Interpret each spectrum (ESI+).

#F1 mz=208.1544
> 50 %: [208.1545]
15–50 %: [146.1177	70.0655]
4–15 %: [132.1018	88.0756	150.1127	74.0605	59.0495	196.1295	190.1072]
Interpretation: Composition C9H22NO4+; not identified further. Confidence 1.00. Eluted at 19 s.
Fragment ions: m/z 59.0495 C3H7O+; m/z 70.0655 C4H8N+; m/z 74.0605 C3H8NO+; m/z 88.0756 C4H10NO+; m/z 132.1018 C6H14NO2+ loss of C3H8O2; m/z 146.1177 C7H16NO2+ loss of C2H6O2; m/z 150.1127 C6H16NO3+ loss of C3H6O; m/z 208.1545 C9H22NO4+ precursor
Candidates for C9H22NO4 [M]+, with the chance of each: tris(2-hydroxyethyl)-(2-hydroxypropyl)azanium, CC(O)C[N+](CCO)(CCO)CCO: 19%; something else: 81%

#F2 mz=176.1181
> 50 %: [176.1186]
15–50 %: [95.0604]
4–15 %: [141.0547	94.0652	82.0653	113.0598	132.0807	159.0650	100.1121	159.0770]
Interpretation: Ion C10H14N3+, likely [M+H]+ of C10H13N3; structure open. Confidence 0.98. Eluted at 33 s.
Fragment ions: m/z 82.0653 C5H8N+ loss of C5H6N2; m/z 94.0652 C6H8N+ loss of C4H6N2; m/z 95.0604 C5H7N2+ loss of C5H7N; m/z 132.0807 C9H10N+ loss of CH4N2; m/z 176.1186 C10H14N3+ precursor
Candidates for C10H13N3 [M+H]+, with the chance of each: Cc1nccnc1N1CC=CCC1 (in silico): 7%; Cc1nccnc1N1C=CCCC1 (in silico): 3%; something else: 90%

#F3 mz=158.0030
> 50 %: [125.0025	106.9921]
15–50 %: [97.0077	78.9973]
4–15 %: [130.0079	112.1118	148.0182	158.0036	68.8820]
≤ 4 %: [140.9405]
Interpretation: No annotation. Eluted at 83 s.

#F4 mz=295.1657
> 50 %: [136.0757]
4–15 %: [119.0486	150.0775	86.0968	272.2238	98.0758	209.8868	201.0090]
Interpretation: [M+H]+ of C15H22N2O4: H-Tyr-Leu-OH, CC(C)CC(NC(=O)C(N)Cc1ccc(O)cc1)C(=O)O, or an isomer much like it. Class: Carboxylic acids and derivatives. Confidence 0.91. Eluted at 119 s.
Fragment ions: m/z 86.0968 C5H12N+; m/z 119.0486 C8H7O+; m/z 136.0757 C8H10NO+
Candidates for C15H22N2O4 [M+H]+, with the chance of each: H-Tyr-Leu-OH, CC(C)CC(NC(=O)C(N)Cc1ccc(O)cc1)C(=O)O: 39%; H-Tyr-Ile-OH, CCC(C)C(NC(=O)C(N)Cc1ccc(O)cc1)C(=O)O: 9%; something else: 52%

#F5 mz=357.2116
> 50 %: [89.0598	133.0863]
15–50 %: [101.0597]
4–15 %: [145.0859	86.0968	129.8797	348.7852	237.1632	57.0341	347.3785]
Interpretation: Ion C15H33O9+, likely [M+H]+ of C15H32O9; structure open. Class: Glycerolipids. Confidence 0.96. Eluted at 124 s.
Fragment ions: m/z 57.0341 C3H5O+; m/z 89.0598 C4H9O2+; m/z 101.0597 C5H9O2+; m/z 133.0863 C6H13O3+; m/z 145.0859 C7H13O3+
Candidates for C15H32O9 [M+H]+, with the chance of each: 1,3-bis[2-[2-(2-hydroxyethoxy)ethoxy]ethoxy]propan-2-ol, OCCOCCOCCOCC(O)COCCOCCOCCO: 15%; something else: 85%

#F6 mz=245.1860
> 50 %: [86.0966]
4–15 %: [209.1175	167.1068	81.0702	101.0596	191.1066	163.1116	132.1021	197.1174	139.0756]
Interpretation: Ion C12H25N2O3+, likely [M+H]+ of C12H24N2O3; structure open. Confidence 0.97. Eluted at 132 s.
Fragment ions: m/z 81.0702 C6H9+; m/z 86.0966 C5H12N+; m/z 101.0596 C5H9O2+; m/z 132.1021 C6H14NO2+; m/z 163.1116 C11H15O+ loss of CH10N2O2; m/z 167.1068 C10H15O2+ loss of C2H10N2O
Candidates for C12H24N2O3 [M+H]+, with the chance of each: Leucylleucine, CC(C)CC(N)C(=O)NC(CC(C)C)C(=O)O: 8%; H-Leu-Ile-OH, CCC(C)C(NC(=O)C(N)CC(C)C)C(=O)O: 4%; Isoleucylisoleucine, CCC(C)C(N)C(=O)NC(C(=O)O)C(C)CC: 3%; something else: 85%

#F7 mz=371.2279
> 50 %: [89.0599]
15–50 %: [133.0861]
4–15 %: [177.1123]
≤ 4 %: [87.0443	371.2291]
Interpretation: Composition C16H35O9+; not identified further. Class: Organooxygen compounds. Confidence 0.99. Eluted at 138 s.
Fragment ions: m/z 89.0599 C4H9O2+; m/z 133.0861 C6H13O3+; m/z 177.1123 C8H17O4+; m/z 371.2291 C16H35O9+ precursor

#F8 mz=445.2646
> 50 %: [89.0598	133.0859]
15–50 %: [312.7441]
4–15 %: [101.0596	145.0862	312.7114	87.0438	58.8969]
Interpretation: Ion C19H41O11+, likely [M+H]+ of C19H40O11; structure open. Class: Glycerolipids. Confidence 0.96. Eluted at 142 s.
Fragment ions: m/z 87.0438 C4H7O2+; m/z 89.0598 C4H9O2+; m/z 101.0596 C5H9O2+; m/z 133.0859 C6H13O3+; m/z 145.0862 C7H13O3+

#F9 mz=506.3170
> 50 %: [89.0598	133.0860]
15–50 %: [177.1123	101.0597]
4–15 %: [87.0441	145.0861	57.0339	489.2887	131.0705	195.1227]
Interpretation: Ion C21H48NO12+, likely [M+NH4]+ of C21H44O12; structure open. Confidence 0.98. Eluted at 148 s.
Fragment ions: m/z 57.0339 C3H5O+; m/z 87.0441 C4H7O2+; m/z 89.0598 C4H9O2+; m/z 101.0597 C5H9O2+; m/z 131.0705 C6H11O3+; m/z 133.0860 C6H13O3+; m/z 145.0861 C7H13O3+; m/z 177.1123 C8H17O4+; m/z 195.1227 C8H19O5+
Candidates for C21H44O12 [M+NH4]+, with the chance of each: OCCOCCOCCOCCOCCOCC(O)COCCOCCOCCOCCO (in silico): 6%; OCCOCCOCCOCCOCCOCCOCC(O)COCCOCCOCCO (in silico): 6%; something else: 88%

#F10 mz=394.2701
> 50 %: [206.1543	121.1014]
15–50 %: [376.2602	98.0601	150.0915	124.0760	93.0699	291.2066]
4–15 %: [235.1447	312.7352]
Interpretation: Tentative composition C21H36N3O4+. Confidence 0.80. Eluted at 156 s.
Fragment ions: m/z 93.0699 C7H9+; m/z 98.0601 C5H8NO+; m/z 121.1014 C9H13+; m/z 124.0760 C7H10NO+; m/z 150.0915 C9H12NO+; m/z 206.1543 C13H20NO+; m/z 235.1447 C13H19N2O2+; m/z 291.2066 C17H27N2O2+; m/z 376.2602 C21H34N3O3+ loss of H2O

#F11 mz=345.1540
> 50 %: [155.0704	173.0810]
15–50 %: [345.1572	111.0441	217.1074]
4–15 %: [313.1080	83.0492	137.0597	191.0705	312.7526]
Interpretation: Composition C16H25O8+; not identified further. Confidence 0.99. Eluted at 189 s.
Fragment ions: m/z 83.0492 C5H7O+; m/z 111.0441 C6H7O2+; m/z 137.0597 C8H9O2+; m/z 155.0704 C8H11O3+; m/z 173.0810 C8H13O4+; m/z 217.1074 C10H17O5+; m/z 345.1572 C16H25O8+ precursor

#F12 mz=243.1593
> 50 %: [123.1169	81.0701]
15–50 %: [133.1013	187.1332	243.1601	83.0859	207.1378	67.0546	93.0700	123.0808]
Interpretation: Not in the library, but it fragments like 2-[(2R,5S)-5-[(2S)-2-hydroxybutyl]oxolan-2-yl]propanoic acid (CCC(O)CC1CCC(C(C)C(=O)O)O1) offset by +26.0157 = +C2H2. 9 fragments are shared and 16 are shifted. That gives C13H22O4 ([M+H]+). The formula is firmer than the structure. Eluted at 191 s.
Fragment ions: m/z 67.0546 C5H7+; m/z 81.0701 C6H9+; m/z 83.0859 C6H11+; m/z 93.0700 C7H9+; m/z 123.0808 C8H11O+; m/z 123.1169 C9H15+; m/z 133.1013 C10H13+; m/z 207.1378 C13H19O2+ loss of 2 H2O; m/z 243.1601 C13H23O4+ precursor

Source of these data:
Organism or sample type: Homo sapiens
Acquired on: Q Exactive
Run details: material: skin swab
Study: Pharm vs Control Skin study
Keywords: Skin, Metabolomics, Drugs
MassIVE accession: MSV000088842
